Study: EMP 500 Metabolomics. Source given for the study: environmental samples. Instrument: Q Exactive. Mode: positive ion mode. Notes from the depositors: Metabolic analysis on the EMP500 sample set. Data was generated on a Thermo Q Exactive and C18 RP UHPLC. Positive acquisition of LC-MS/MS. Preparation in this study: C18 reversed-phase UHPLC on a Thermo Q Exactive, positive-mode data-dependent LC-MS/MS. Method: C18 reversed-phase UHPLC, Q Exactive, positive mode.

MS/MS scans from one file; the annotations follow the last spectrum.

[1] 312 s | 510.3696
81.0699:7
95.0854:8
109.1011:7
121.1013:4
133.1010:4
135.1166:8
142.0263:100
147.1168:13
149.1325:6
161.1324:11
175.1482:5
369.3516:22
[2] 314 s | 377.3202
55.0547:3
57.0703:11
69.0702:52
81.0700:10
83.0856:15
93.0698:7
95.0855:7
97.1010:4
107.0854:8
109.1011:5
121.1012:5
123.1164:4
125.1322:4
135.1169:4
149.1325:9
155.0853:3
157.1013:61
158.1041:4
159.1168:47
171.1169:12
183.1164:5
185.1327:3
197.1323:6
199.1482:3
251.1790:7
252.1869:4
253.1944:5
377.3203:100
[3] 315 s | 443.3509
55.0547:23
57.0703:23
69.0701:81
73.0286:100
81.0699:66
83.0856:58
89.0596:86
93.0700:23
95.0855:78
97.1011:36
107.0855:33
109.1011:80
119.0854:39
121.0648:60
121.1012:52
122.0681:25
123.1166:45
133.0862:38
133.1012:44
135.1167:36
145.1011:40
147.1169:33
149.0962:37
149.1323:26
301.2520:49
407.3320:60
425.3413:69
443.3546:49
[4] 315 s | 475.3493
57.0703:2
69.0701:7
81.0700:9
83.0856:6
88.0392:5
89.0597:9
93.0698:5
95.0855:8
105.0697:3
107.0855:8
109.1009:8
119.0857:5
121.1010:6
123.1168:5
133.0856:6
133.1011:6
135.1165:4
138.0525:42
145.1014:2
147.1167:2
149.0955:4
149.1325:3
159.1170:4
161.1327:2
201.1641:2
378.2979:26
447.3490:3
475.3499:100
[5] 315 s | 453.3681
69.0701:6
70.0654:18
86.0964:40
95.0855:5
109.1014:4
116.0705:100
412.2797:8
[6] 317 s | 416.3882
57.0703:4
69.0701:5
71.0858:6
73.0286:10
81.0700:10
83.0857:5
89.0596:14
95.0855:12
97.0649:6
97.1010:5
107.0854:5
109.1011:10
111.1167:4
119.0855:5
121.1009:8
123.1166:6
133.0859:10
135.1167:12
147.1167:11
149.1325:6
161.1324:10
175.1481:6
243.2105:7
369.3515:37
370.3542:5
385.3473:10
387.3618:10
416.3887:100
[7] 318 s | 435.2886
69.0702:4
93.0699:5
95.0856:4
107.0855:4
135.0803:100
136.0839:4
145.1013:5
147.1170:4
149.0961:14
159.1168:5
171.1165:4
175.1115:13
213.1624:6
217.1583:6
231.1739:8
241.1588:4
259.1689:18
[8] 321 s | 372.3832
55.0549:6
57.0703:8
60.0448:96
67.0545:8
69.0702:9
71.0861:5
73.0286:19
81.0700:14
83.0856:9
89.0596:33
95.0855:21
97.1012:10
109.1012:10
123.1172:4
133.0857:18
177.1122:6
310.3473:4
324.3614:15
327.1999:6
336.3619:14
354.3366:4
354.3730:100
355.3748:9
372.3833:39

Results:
1 (510.3696): C29H52NO4P, [M+H]+, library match (level 2). SMILES CC(C)CCCC(C)C1CCC2C3CC=C4CC(OP(=O)(O)OCCN)CCC4(C)C3CCC12C
2 (377.3202): Ion formula C28H41+; adduct and structure open.
Possible structures for C28H44O2 [M+H-2H2O]+ (probability): CC1=C(C=CC2=CCCC3(C)C2CCC3C(C)C=CC(C)C(C)C)CC(O)CC1O, p=0.06; CC(C)C(C)C=CC(C)C1CCC2C3=C(CCC21C)C1(C)CCC(O)CC1(O)C=C3 (in silico), p=0.05; none of these, p=0.89
3 (443.3509): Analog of Ergosterol peroxide (CC(C)C(C)C=CC(C)C1CCC2C1(C)CCC1C23C=CC2(CC(O)CCC12C)OO3); mass difference +14.0157, +CH2. So [M+H]+ of C29H46O3. Treat the relationship as a lead only.
4 (475.3493): C26H48N2NaO4+; most likely C26H48N2O4 as [M+Na]+. No structure assigned. Class: Carboxylic acids and derivatives. Another ion of the same compound would help confirm this.
5 (453.3681): C26H49N2O4+; most likely C26H48N2O4 as [M+H]+. No structure assigned.
6 (416.3882): Ion formula C28H50NO+; adduct and structure open.
7 (435.2886): Best ion formula, uncertain: C29H39O3+. Confidence 0.65.
8 (372.3832): C23H50NO2+; most likely C23H49NO2 as [M+H]+. No structure assigned.
